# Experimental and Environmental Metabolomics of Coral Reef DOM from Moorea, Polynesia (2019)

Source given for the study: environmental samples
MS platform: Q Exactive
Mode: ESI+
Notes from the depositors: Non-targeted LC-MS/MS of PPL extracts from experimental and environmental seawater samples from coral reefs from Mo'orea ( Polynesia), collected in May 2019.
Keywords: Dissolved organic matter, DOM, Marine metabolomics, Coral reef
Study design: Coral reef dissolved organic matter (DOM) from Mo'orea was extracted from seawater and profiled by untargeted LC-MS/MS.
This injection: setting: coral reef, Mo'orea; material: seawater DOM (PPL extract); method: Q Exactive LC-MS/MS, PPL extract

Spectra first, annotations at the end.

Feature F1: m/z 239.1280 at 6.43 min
85.0286=0.794 (C4H5O2+)
93.0700=0.155 (C7H9+)
95.0856=0.426 (C7H11+)
97.0650=0.359 (C6H9O+)
107.0857=0.493 (C8H11+)
109.0650=0.161 (C7H9O+)
109.1013=0.176 (C8H13+)
113.0962=0.145 (C7H13O+)
119.0856=0.158 (C9H11+)
121.0649=0.239 (C8H9O+)
125.0963=1.000 (C8H13O+)
133.1013=0.198 (C10H13+)
135.0806=0.149 (C9H11O+)
137.0963=0.841 (C9H13O+)
139.0755=0.334 (C8H11O2+)
151.1120=0.162 (C10H15O+ loss of C3H4O3)
153.0912=0.236 (C9H13O2+ loss of C4H6O2)
155.1069=0.239 (C9H15O2+ loss of C4H4O2)
161.0963=0.456 (C11H13O+ loss of C2H6O3)
163.0756=0.372 (C10H11O2+ loss of C3H8O2)
175.1120=0.192 (C12H15O+ loss of CH2O2 + H2O)
179.1069=0.643 (C11H15O2+ loss of C2H4O2)
181.0862=0.169 (C10H13O3+ loss of C3H6O)
193.1226=0.240 (C12H17O2+ loss of CH2O2)
197.1174=0.291 (C11H17O3+ loss of C2H2O)
203.1069=0.306 (C13H15O2+ loss of 2 H2O)
221.1175=0.752 (C13H17O3+ loss of H2O)
239.1275=0.701 (C13H19O4+ precursor)
Feature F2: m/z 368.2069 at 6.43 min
107.0857=0.129 (C8H11+)
159.1170=0.142 (C12H15+)
161.0961=0.124 (C11H13O+)
171.1171=0.127 (C13H15+)
217.1228=0.125 (C14H17O2+)
231.1380=0.135 (C15H19O2+)
241.1229=0.127 (C16H17O2+)
243.1384=0.152 (C16H19O2+)
245.1540=0.231 (C16H21O2+)
255.1390=0.162 (C17H19O2+)
259.1337=0.153 (C16H19O3+)
259.1696=0.177 (C17H23O2+)
269.1541=0.239 (C18H21O2+ loss of CH9NO4)
273.1126=0.142 (C16H17O4+ loss of C3H13NO2)
273.1488=0.166 (C17H21O3+ loss of C2H9NO3)
287.1284=0.270 (C17H19O4+ loss of C2H11NO2)
287.1646=0.498 (C18H23O3+ loss of CH7NO3)
291.1597=0.234 (C17H23O4+ loss of C2H7NO2)
297.1490=0.164 (C19H21O3+ loss of H9NO3)
305.1388=0.357 (C17H21O5+ loss of C2H9NO)
305.1753=0.363 (C18H25O4+ loss of CH5NO2)
315.1229=0.180
315.1595=0.534 (C19H23O4+ loss of 2 H2O + NH3)
333.1331=0.513
333.1703=1.000 (C19H25O5+ loss of H2O + NH3)
351.1439=0.712
351.1814=0.815 (C19H27O6+ loss of NH3)
368.2099=0.202 (C19H30NO6+ precursor)
Feature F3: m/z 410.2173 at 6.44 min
109.0650=0.128 (C7H9O+)
129.0184=1.000 (C5H5O4+)
185.0812=0.802 (C9H13O4+)
203.0912=0.312 (C9H15O5+)
241.1228=0.100
269.1184=0.107
269.1530=0.099 (C18H21O2+)
283.1330=0.109 (C18H19O3+)
283.1692=0.123 (C19H23O2+)
287.1282=0.102
297.1485=0.120 (C19H21O3+)
301.1436=0.146 (C18H21O4+)
311.1281=0.120 (C19H19O4+ loss of C2H13NO3)
311.1647=0.192 (C20H23O3+ loss of CH9NO4)
315.1229=0.099 (C18H19O5+ loss of C3H13NO2)
315.1595=0.130 (C19H23O4+ loss of C2H9NO3)
329.1382=0.249 (C19H21O5+ loss of C2H11NO2)
329.1753=0.298 (C20H25O4+ loss of CH7NO3)
333.1333=0.114 (C18H21O6+ loss of C3H11NO)
347.1489=0.259 (C19H23O6+ loss of C2H9NO)
347.1864=0.190 (C20H27O5+ loss of CH5NO2)
357.1325=0.162
357.1701=0.345 (C21H25O5+ loss of 2 H2O + NH3)
361.1283=0.097
375.1429=0.473
375.1815=0.488 (C21H27O6+ loss of H2O + NH3)
393.1535=0.377
393.1925=0.312
Feature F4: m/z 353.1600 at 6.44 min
93.0700=0.415 (C7H9+)
95.0493=0.463 (C6H7O+)
95.0856=0.392 (C7H11+)
99.0442=0.753 (C5H7O2+)
107.0856=0.568 (C8H11+)
109.0649=0.449 (C7H9O+)
119.0855=0.512 (C9H11+)
123.0805=0.605 (C8H11O+)
135.0805=0.416 (C9H11O+)
145.1013=0.449 (C11H13+)
147.1169=0.417 (C11H15+)
149.0964=1.000 (C10H13O+)
161.0963=0.403 (C11H13O+)
168.9512=0.388
189.1272=0.391 (C13H17O+)
207.1379=0.485 (C13H19O2+)
229.1228=0.468 (C15H17O2+)
243.1384=0.456 (C16H19O2+)
275.1280=0.410 (C16H19O4+ loss of C2H6O3)
289.1442=0.559 (C17H21O4+ loss of CH2O2 + H2O)
307.1531=0.439
317.1384=0.444 (C18H21O5+ loss of 2 H2O)
317.1752=0.429
318.1417=0.445
335.1490=0.705 (C18H23O6+ loss of H2O)
335.1859=0.490
336.1517=0.577
353.1583=0.482 (C18H25O7+ precursor)
Feature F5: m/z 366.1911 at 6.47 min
119.0856=0.073 (C9H11+)
129.0183=1.000 (C5H5O4+)
139.0026=0.070
157.0136=0.122 (C6H5O5+)
157.1014=0.072 (C12H13+)
185.0812=0.481 (C9H13O4+)
193.0864=0.164 (C11H13O3+)
215.1072=0.079 (C14H15O2+)
229.1223=0.073 (C15H17O2+)
243.1381=0.092 (C16H19O2+)
257.1538=0.166 (C17H21O2+)
267.1384=0.098 (C18H19O2+ loss of CH9NO4)
271.1332=0.099 (C17H19O3+ loss of C2H9NO3)
285.1489=0.314 (C18H21O3+ loss of CH7NO3)
285.1848=0.112
289.1436=0.096 (C17H21O4+ loss of C2H7NO2)
303.1594=0.352 (C18H23O4+ loss of CH5NO2)
313.1436=0.223 (C19H21O4+ loss of 2 H2O + NH3)
313.1804=0.140
331.1175=0.084
331.1543=0.647 (C19H23O5+ loss of H2O + NH3)
331.1911=0.188
343.1128=0.101
348.1843=0.107
349.1278=0.114
349.1650=0.792 (C19H25O6+ loss of NH3)
349.2020=0.122
366.1928=0.223 (C19H28NO6+ precursor)
Feature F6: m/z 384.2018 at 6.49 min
117.0911=0.723 (C6H13O2+)
159.1167=0.138 (C12H15+)
175.1326=0.283 (C9H19O3+)
229.1225=0.190
243.1384=0.236 (C16H19O2+)
257.1531=0.218 (C17H21O2+)
261.1491=0.156 (C16H21O3+)
271.1324=0.202 (C17H19O3+)
275.1272=0.164 (C16H19O4+)
275.1633=0.153
285.1480=0.277 (C18H21O3+ loss of CH9NO4)
289.1430=0.271 (C17H21O4+ loss of C2H9NO3)
303.1585=0.551 (C18H23O4+ loss of CH7NO3)
307.1535=0.249 (C17H23O5+ loss of C2H7NO2)
313.1429=0.185 (C19H21O4+ loss of H9NO3)
317.1377=0.169
321.1322=0.221
321.1692=0.397 (C18H25O5+ loss of CH5NO2)
331.1533=0.633
331.1904=0.224
335.1484=0.173 (C18H23O6+ loss of CH7NO)
349.1266=0.275
349.1640=1.000 (C19H25O6+ loss of H2O + NH3)
349.2013=0.176
367.1369=0.278
367.1747=0.540 (C19H27O7+ loss of NH3)
367.2684=0.200
384.2008=0.137 (C19H30NO7+ precursor)
Feature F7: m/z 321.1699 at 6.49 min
105.0700=0.177 (C8H9+)
107.0857=0.205 (C8H11+)
119.0856=0.180 (C9H11+)
129.0183=0.393 (C5H5O4+)
131.0858=0.186 (C10H11+)
133.1012=0.202 (C10H13+)
135.0805=0.183 (C9H11O+)
145.1012=0.177 (C11H13+)
157.1013=0.233 (C12H13+)
159.0807=0.327 (C11H11O+)
159.1169=0.244 (C12H15+)
171.1171=0.195 (C13H15+)
173.0964=0.194 (C12H13O+)
187.1120=0.203 (C13H15O+)
197.1326=0.208 (C15H17+)
201.1275=0.196 (C14H17O+)
215.1077=0.215 (C14H15O2+)
215.1433=0.260 (C15H19O+)
225.1280=0.212 (C16H17O+ loss of C2H8O4)
229.1228=0.205 (C15H17O2+ loss of C3H8O3)
243.1385=0.293 (C16H19O2+ loss of C2H6O3)
257.1537=0.301 (C17H21O2+ loss of CH2O2 + H2O)
261.1489=0.396 (C16H21O3+ loss of C2H4O2)
275.1646=0.209 (C17H23O3+ loss of CH2O2)
285.1488=0.340 (C18H21O3+ loss of 2 H2O)
303.1230=0.198
303.1594=0.691 (C18H23O4+ loss of H2O)
321.1701=1.000 (C18H25O5+ precursor)
Feature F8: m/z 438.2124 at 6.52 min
95.0493=0.146 (C6H7O+)
97.0650=0.147 (C6H9O+)
107.0855=0.146 (C8H11+)
109.0648=0.154 (C7H9O+)
121.1013=0.143 (C9H13+)
159.1169=0.158 (C12H15+)
269.1546=0.185 (C18H21O2+)
283.1703=0.156 (C19H23O2+)
297.1493=0.235 (C19H21O3+)
311.1649=0.238 (C20H23O3+)
315.1596=0.146 (C19H23O4+)
325.1438=0.190 (C20H21O4+)
329.1757=0.201 (C20H25O4+)
339.1593=0.304 (C21H23O4+ loss of CH9NO4)
339.1968=0.143
343.1547=0.331 (C20H23O5+ loss of C2H9NO3)
357.1703=0.590 (C21H25O5+ loss of CH7NO3)
357.2081=0.170
361.1655=0.177 (C20H25O6+ loss of C2H7NO2)
367.1521=0.159
375.1355=0.149
375.1835=0.400
385.1647=0.544 (C22H25O6+ loss of 2 H2O + NH3)
385.2034=0.249
389.1623=0.144
403.1762=1.000 (C22H27O7+ loss of H2O + NH3)
403.2151=0.203
421.1885=0.725
Feature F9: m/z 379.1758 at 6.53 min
95.0492=0.236 (C6H7O+)
95.0857=0.249 (C7H11+)
107.0855=0.249 (C8H11+)
109.0649=0.253 (C7H9O+)
119.0856=0.248 (C9H11+)
123.0806=0.225 (C8H11O+)
135.0806=0.231 (C9H11O+)
145.1013=0.247 (C11H13+)
171.1172=0.271 (C13H15+)
213.1278=0.251 (C15H17O+)
241.0969=0.297
241.1228=0.236 (C16H17O2+)
255.1387=0.290 (C17H19O2+)
269.1538=0.277 (C18H21O2+)
283.1077=0.562
297.1488=0.321 (C19H21O3+ loss of CH6O4)
301.1439=0.289 (C18H21O4+ loss of C2H6O3)
315.1279=0.334
315.1667=0.359
333.1697=0.312 (C19H25O5+ loss of CH2O2)
343.1542=0.512 (C20H23O5+ loss of 2 H2O)
343.1914=0.226
344.1545=0.253
347.1571=0.324
361.1652=0.639 (C20H25O6+ loss of H2O)
361.2028=0.239
362.1638=0.346
379.1751=1.000 (C20H27O7+ precursor)
Feature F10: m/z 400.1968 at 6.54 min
119.0858=0.154 (C9H11+)
204.1750=0.258 (C14H22N+)
217.1229=0.178 (C14H17O2+)
241.1231=0.173 (C16H17O2+)
245.1174=0.191
245.1542=0.150 (C16H21O2+)
259.1335=0.298 (C16H19O3+)
273.1487=0.266 (C17H21O3+)
277.1436=0.175 (C16H21O4+)
287.1281=0.312 (C17H19O4+)
291.1590=0.222 (C17H23O4+)
301.1434=0.312 (C18H21O4+ loss of CH9NO4)
301.1798=0.223
305.1386=0.363 (C17H21O5+ loss of C2H9NO3)
315.1227=0.177 (C18H19O5+ loss of CH11NO3)
319.1541=0.554 (C18H23O5+ loss of CH7NO3)
319.1906=0.224
323.1493=0.198 (C17H23O6+ loss of C2H7NO2)
329.1383=0.196 (C19H21O5+ loss of H9NO3)
329.1749=0.162
333.1333=0.283 (C18H21O6+ loss of CH9NO2)
337.1649=0.480 (C18H25O6+ loss of CH5NO2)
347.1489=0.580 (C19H23O6+ loss of 2 H2O + NH3)
347.1859=0.370
351.1445=0.314 (C18H23O7+ loss of CH7NO)
365.1593=1.000 (C19H25O7+ loss of H2O + NH3)
365.1973=0.331
383.1703=0.448 (C19H27O8+ loss of NH3)
Feature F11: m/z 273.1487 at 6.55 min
81.0701=0.124 (C6H9+)
93.0701=0.111 (C7H9+)
95.0857=0.117 (C7H11+)
105.0700=0.154 (C8H9+)
107.0856=0.102 (C8H11+)
119.0858=0.140 (C9H11+)
121.0650=0.102 (C8H9O+)
131.0859=0.112 (C10H11+)
135.0808=0.097 (C9H11O+)
143.0858=0.138 (C11H11+)
145.1013=0.195 (C11H13+)
155.0857=0.092 (C12H11+)
157.1014=0.172 (C12H13+)
159.0810=0.089 (C11H11O+)
159.1172=0.089 (C12H15+)
169.1014=0.123 (C13H13+)
171.1171=0.097 (C13H15+)
173.0962=0.121 (C12H13O+)
185.1327=0.100 (C14H17+ loss of C3H4O3)
189.0914=0.096 (C12H13O2+ loss of C5H8O)
199.1481=0.093 (C15H19+ loss of C2H2O3)
209.1331=0.123 (C16H17+ loss of CH2O2 + H2O)
213.1279=0.104 (C15H17O+ loss of C2H4O2)
227.1436=0.248 (C16H19O+ loss of CH2O2)
231.1374=0.105 (C15H19O2+ loss of C2H2O)
245.1535=0.141 (C16H21O2+ loss of CO)
255.1383=0.364 (C17H19O2+ loss of H2O)
273.1487=1.000 (C17H21O3+ precursor)
Feature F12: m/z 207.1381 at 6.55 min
83.0494=0.031
91.0543=0.024
95.0857=0.072 (C7H11+)
105.0701=0.074 (C8H9+)
107.0856=0.049 (C8H11+)
109.0649=0.027
119.0494=0.030
119.0857=0.076 (C9H11+ loss of C4H8O2)
121.1013=0.039
123.0806=0.275 (C8H11O+ loss of C5H8O)
123.1169=0.031
131.0856=0.026
133.0650=0.062 (C9H9O+ loss of C4H10O)
133.1013=0.047 (C10H13+ loss of C3H6O2)
143.0859=0.028
145.1012=0.027
147.0806=0.067 (C10H11O+ loss of C3H8O)
147.1170=0.060 (C11H15+ loss of C2H4O2)
149.0963=0.076 (C10H13O+ loss of C3H6O)
151.0756=0.160 (C9H11O2+ loss of C4H8)
161.0964=0.080 (C11H13O+ loss of C2H6O)
161.1328=0.085 (C12H17+ loss of CH2O2)
163.1120=0.034
171.1171=0.085 (C13H15+ loss of 2 H2O)
174.1042=0.054
189.0914=0.062
189.1276=1.000 (C13H17O+ loss of H2O)
207.1382=0.520 (C13H19O2+ precursor)
Feature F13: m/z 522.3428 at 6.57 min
81.0701=0.038 (C6H9+)
89.0599=0.023
91.0541=0.028 (C7H7+)
93.0700=0.053 (C7H9+)
95.0493=0.023
95.0857=0.024
105.0702=0.024 (C8H9+)
107.0858=0.035 (C8H11+)
109.0651=0.042 (C7H9O+)
110.0966=0.603 (C7H12N+)
119.0855=0.023
121.0649=0.023
121.1015=0.023
133.0649=0.021
133.1015=0.022
135.0803=0.028 (C9H11O+)
147.0807=0.022
151.0758=0.022
159.0808=0.023
161.0965=0.029 (C11H13O+)
430.3322=0.034 (C27H44NO3+ loss of C2H4O4)
448.3428=0.081 (C27H46NO4+ loss of C2H2O3)
469.1763=0.040
486.3214=0.119 (C29H44NO5+ loss of 2 H2O)
487.1875=0.048
487.2338=0.026
504.3327=0.424 (C29H46NO6+ loss of H2O)
522.3434=1.000 (C29H48NO7+ precursor)
Feature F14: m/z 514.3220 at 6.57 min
81.0701=0.131 (C6H9+)
87.0442=0.140 (C4H7O2+)
89.0599=0.676 (C4H9O2+)
95.0495=0.040
97.0651=0.041 (C6H9O+)
99.0442=1.000 (C5H7O2+)
99.0805=0.286 (C6H11O+)
107.0858=0.047 (C8H11+)
109.0649=0.051 (C7H9O+)
117.0546=0.064 (C5H9O3+)
121.1013=0.042 (C9H13+)
133.0860=0.536 (C6H13O3+)
135.0807=0.048 (C9H11O+)
143.1069=0.091 (C8H15O2+)
177.1125=0.126 (C8H17O4+)
187.1324=0.042 (C10H19O3+)
195.1225=0.046 (C8H19O5+)
231.1589=0.049 (C12H23O4+)
259.1528=0.041
303.1811=0.127
347.2080=0.075
419.1677=0.037
433.1798=0.045
443.2173=0.038
461.1671=0.049
461.2223=0.044
479.1861=0.067
497.2961=0.134 (C23H45O11+ loss of NH3)
Feature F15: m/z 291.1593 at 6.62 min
93.0700=0.079 (C7H9+)
94.0653=0.080
105.0700=0.128 (C8H9+)
107.0857=0.090 (C8H11+)
119.0857=0.106 (C9H11+)
122.0602=0.367
123.0805=0.080 (C8H11O+)
131.0856=0.101 (C10H11+)
133.1015=0.083 (C10H13+)
138.0916=0.462
143.0857=0.118 (C11H11+)
145.1014=0.185 (C11H13+)
157.1016=0.133 (C12H13+)
159.1170=0.088 (C12H15+)
161.0963=0.092 (C11H13O+)
169.1012=0.095 (C13H13+)
171.1168=0.089 (C13H15+)
173.0963=0.087 (C12H13O+)
185.1325=0.104 (C14H17+)
189.0911=0.087 (C12H13O2+)
199.1483=0.101 (C15H19+ loss of C2H4O4)
209.1328=0.094 (C16H17+ loss of CH6O4)
227.1435=0.193 (C16H19O+ loss of CH2O2 + H2O)
231.1382=0.131 (C15H19O2+ loss of C2H4O2)
245.1540=0.741 (C16H21O2+ loss of CH2O2)
255.1381=0.287 (C17H19O2+ loss of 2 H2O)
273.1489=1.000 (C17H21O3+ loss of H2O)
291.1597=0.229 (C17H23O4+ precursor)
Feature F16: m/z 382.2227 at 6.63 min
96.0808=0.210
97.0649=0.153 (C6H9O+)
115.0755=0.546 (C6H11O2+)
159.1172=0.164 (C12H15+)
229.1236=0.155
231.1385=0.154 (C15H19O2+)
241.1230=0.183
255.1387=0.210 (C17H19O2+)
257.1540=0.169 (C17H21O2+)
259.1335=0.180
269.1533=0.151 (C18H21O2+)
273.1490=0.235 (C17H21O3+)
283.1334=0.205 (C18H19O3+ loss of C2H13NO3)
283.1696=0.222 (C19H23O2+ loss of CH9NO4)
287.1283=0.240 (C17H19O4+ loss of C3H13NO2)
287.1643=0.186 (C18H23O3+ loss of C2H9NO3)
301.1438=0.469 (C18H21O4+ loss of C2H11NO2)
301.1803=0.423 (C19H25O3+ loss of CH7NO3)
305.1390=0.230 (C17H21O5+ loss of C3H11NO)
311.1649=0.151 (C20H23O3+ loss of H9NO3)
319.1545=0.476 (C18H23O5+ loss of C2H9NO)
319.1913=0.169 (C19H27O4+ loss of CH5NO2)
329.1385=0.437
329.1754=0.556 (C20H25O4+ loss of 2 H2O + NH3)
347.1490=0.892
347.1863=1.000 (C20H27O5+ loss of H2O + NH3)
365.1597=0.938
365.1978=0.359
Feature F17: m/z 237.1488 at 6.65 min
93.0700=0.030 (C7H9+)
99.0441=0.027 (C5H7O2+)
105.0700=0.023 (C8H9+)
107.0856=0.027 (C8H11+)
109.0650=0.042 (C7H9O+)
119.0857=0.032 (C9H11+)
121.0649=0.046 (C8H9O+)
121.1014=0.024 (C9H13+)
131.0856=0.039 (C10H11+)
133.1013=0.034 (C10H13+)
135.0806=0.047 (C9H11O+)
137.0599=0.038 (C8H9O2+)
139.0755=0.033 (C8H11O2+ loss of C6H10O)
149.0963=0.030 (C10H13O+ loss of C4H8O2)
151.0756=0.028 (C9H11O2+ loss of C5H10O)
159.1171=0.229 (C12H15+ loss of C2H6O3)
161.0962=0.031 (C11H13O+ loss of C3H8O2)
163.0756=0.078 (C10H11O2+ loss of C4H10O)
173.1328=0.039 (C13H17+ loss of CH2O2 + H2O)
177.0913=0.030 (C11H13O2+ loss of C3H8O)
177.1274=0.080 (C12H17O+ loss of C2H4O2)
179.1069=0.024 (C11H15O2+ loss of C3H6O)
181.0860=0.121 (C10H13O3+ loss of C4H8)
191.1067=0.025 (C12H15O2+ loss of C2H6O)
191.1433=0.026 (C13H19O+ loss of CH2O2)
201.1274=0.026 (C14H17O+ loss of 2 H2O)
219.1382=0.112 (C14H19O2+ loss of H2O)
237.1487=1.000 (C14H21O3+ precursor)
Feature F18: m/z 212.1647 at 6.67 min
79.0545=0.068 (C6H7+)
81.0701=0.248 (C6H9+)
83.0857=0.325 (C6H11+)
85.0649=0.042 (C5H9O+)
86.0603=0.048 (C4H8NO+)
93.0700=0.284 (C7H9+)
95.0856=0.125 (C7H11+)
96.0809=0.047 (C6H10N+)
97.0649=0.125 (C6H9O+)
97.1013=0.054 (C7H13+)
100.0758=0.081 (C5H10NO+)
107.0856=0.214 (C8H11+)
109.1013=0.086 (C8H13+)
110.0966=0.049 (C7H12N+)
111.0806=0.125 (C7H11O+)
114.0915=0.076 (C6H12NO+ loss of C6H10O)
121.1013=0.138 (C9H13+ loss of C3H9NO2)
123.1170=0.042 (C9H15+ loss of C3H7NO2)
135.1169=0.058 (C10H15+ loss of C2H7NO2)
149.1327=0.612 (C11H17+ loss of CH5NO2)
159.1171=0.105 (C12H15+ loss of 2 H2O + NH3)
166.1592=0.854 (C11H20N+ loss of CH2O2)
167.1432=0.198 (C11H19O+ loss of CH3NO)
177.1276=0.044 (C12H17O+ loss of H2O + NH3)
184.1698=0.146 (C11H22NO+ loss of CO)
194.1541=0.179 (C12H20NO+ loss of H2O)
195.1383=0.040 (C12H19O2+ loss of NH3)
212.1646=1.000 (C12H22NO2+ precursor)
Feature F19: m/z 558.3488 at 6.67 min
81.0701=0.129 (C6H9+)
83.0858=0.029
87.0442=0.158 (C4H7O2+)
89.0599=0.869 (C4H9O2+)
99.0442=1.000 (C5H7O2+)
99.0806=0.274 (C6H11O+)
103.0754=0.023
107.0704=0.029
107.0859=0.027
109.0649=0.035
117.0548=0.046 (C5H9O3+)
131.0706=0.047 (C6H11O3+)
133.0861=0.646 (C6H13O3+)
143.0703=0.036
143.1069=0.085 (C8H15O2+)
151.0967=0.037
153.0915=0.025
177.1124=0.146 (C8H17O4+)
187.1331=0.049 (C10H19O3+)
195.1227=0.049 (C8H19O5+)
215.1267=0.028
231.1232=0.029
231.1589=0.041 (C12H23O4+)
259.1545=0.041 (C13H23O5+)
303.1812=0.115 (C15H27O6+)
347.2066=0.108
391.2327=0.056
541.3231=0.123 (C25H49O12+ loss of NH3)
Feature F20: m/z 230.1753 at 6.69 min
81.0701=0.050 (C6H9+)
83.0857=0.072 (C6H11+)
93.0700=0.053 (C7H9+)
95.0856=0.028
97.0650=0.026
107.0856=0.052 (C8H11+)
109.1014=0.027
111.0806=0.033
114.0916=0.021
121.1013=0.036
149.1327=0.202 (C11H17+ loss of CH7NO3)
159.1171=0.035
166.1592=0.271 (C11H20N+ loss of CH2O2 + H2O)
167.1433=0.082 (C11H19O+ loss of CH5NO2)
177.1277=0.024
184.1698=0.068 (C11H22NO+ loss of CH2O2)
194.1541=0.095 (C12H20NO+ loss of 2 H2O)
195.1381=0.029
212.1647=1.000 (C12H22NO2+ loss of H2O)
213.1485=0.027
Feature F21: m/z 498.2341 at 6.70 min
81.0703=0.271 (C6H9+)
83.0492=0.274 (C5H7O+)
93.0700=0.324 (C7H9+)
95.0493=0.289 (C6H7O+)
97.0649=0.277 (C6H9O+)
107.0857=0.345 (C8H11+)
109.0649=0.421 (C7H9O+)
109.1012=0.283 (C8H13+)
119.0856=0.307 (C9H11+)
121.1009=0.265 (C9H13+)
123.0805=0.310 (C8H11O+)
124.0870=0.389
133.1013=0.284 (C10H13+)
135.0806=0.288 (C9H11O+)
145.1012=0.285 (C11H13+)
339.1586=0.278 (C21H23O4+)
357.1707=0.301 (C21H25O5+)
385.1610=0.357
399.1778=0.345
403.1770=0.317
417.1910=0.506 (C23H29O7+ loss of CH7NO3)
427.1633=0.271
431.1737=0.270
435.2065=0.352
445.1775=0.582
445.2295=0.308
463.1968=1.000 (C24H31O9+ loss of H2O + NH3)
481.2092=0.406
Feature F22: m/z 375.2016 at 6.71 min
93.0701=0.061 (C7H9+)
95.0494=0.064 (C6H7O+)
95.0853=0.054 (C7H11+)
105.0698=0.055 (C8H9+)
107.0857=0.080 (C8H11+)
109.0649=0.056 (C7H9O+)
119.0855=0.066 (C9H11+)
129.0184=1.000 (C5H5O4+)
133.1014=0.068 (C10H13+)
135.0805=0.056 (C9H11O+)
139.0028=0.308
145.1010=0.059 (C11H13+)
147.0809=0.054 (C10H11O+)
157.0135=0.586 (C6H5O5+)
157.1019=0.065 (C12H13+)
159.1174=0.055 (C12H15+)
171.1173=0.061 (C13H15+)
173.0966=0.063 (C12H13O+)
183.0656=0.233 (C9H11O4+)
183.1166=0.061 (C14H15+)
185.0812=0.382 (C9H13O4+)
211.0602=0.189
269.1541=0.066
311.1647=0.085
329.1757=0.085
339.1600=0.058
357.1725=0.099
357.1949=0.124

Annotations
F1 (239.1280): Likely formula C13H18O4 ([M+H]+, ion C13H19O4+). Confidence 0.96.
F2 (368.2069): Likely formula C19H26O6 ([M+NH4]+, ion C19H30NO6+). Confidence 0.99.
F3 (410.2173): Likely formula C21H28O7 ([M+NH4]+, ion C21H32NO7+). Confidence 0.95.
F4 (353.1600): Ion formula C18H25O7+; adduct and structure open. Confidence 0.98.
F5 (366.1911): Ion formula C19H28NO6+; adduct and structure open.
F6 (384.2018): Likely formula C19H26O7 ([M+NH4]+, ion C19H30NO7+). Confidence 0.97.
F7 (321.1699): Ion formula C18H25O5+; adduct and structure open. Confidence 0.99.
F8 (438.2124): Likely formula C22H28O8 ([M+NH4]+, ion C22H32NO8+). Confidence 0.98.
F9 (379.1758): Likely formula C20H26O7 ([M+H]+, ion C20H27O7+). Confidence 0.96.
F10 (400.1968): Ion formula C19H30NO8+; adduct and structure open. Confidence 1.00.
F11 (273.1487): Ion formula C17H21O3+; adduct and structure open. Confidence 0.99.
F12 (207.1381): Ion formula C13H19O2+; adduct and structure open.
F13 (522.3428): Ion formula C29H48NO7+; adduct and structure open.
F14 (514.3220): Likely formula C23H44O11 ([M+NH4]+, ion C23H48NO11+). Confidence 0.94.
F15 (291.1593): Ion formula C17H23O4+; adduct and structure open. Confidence 1.00.
F16 (382.2227): Ion formula C20H32NO6+; adduct and structure open.
F17 (237.1488): Ion formula C14H21O3+; adduct and structure open.
F18 (212.1647): Ion formula C12H22NO2+; adduct and structure open. Confidence 1.00.
F19 (558.3488): Likely formula C25H48O12 ([M+NH4]+, ion C25H52NO12+). Confidence 0.99.
F20 (230.1753): Likely formula C12H23NO3 ([M+H]+, ion C12H24NO3+). Class: Fatty Acyls.
Chance of each structure for C12H23NO3 [M+H]+: 12-amino-12-oxododecanoic acid, NC(=O)CCCCCCCCCCC(=O)O (in silico) (21%) | not listed (79%)
F21 (498.2341): Likely formula C24H32O10 ([M+NH4]+, ion C24H36NO10+). Confidence 0.95.
F22 (375.2016): Ion formula C18H31O8+; adduct and structure open. Confidence 1.00.
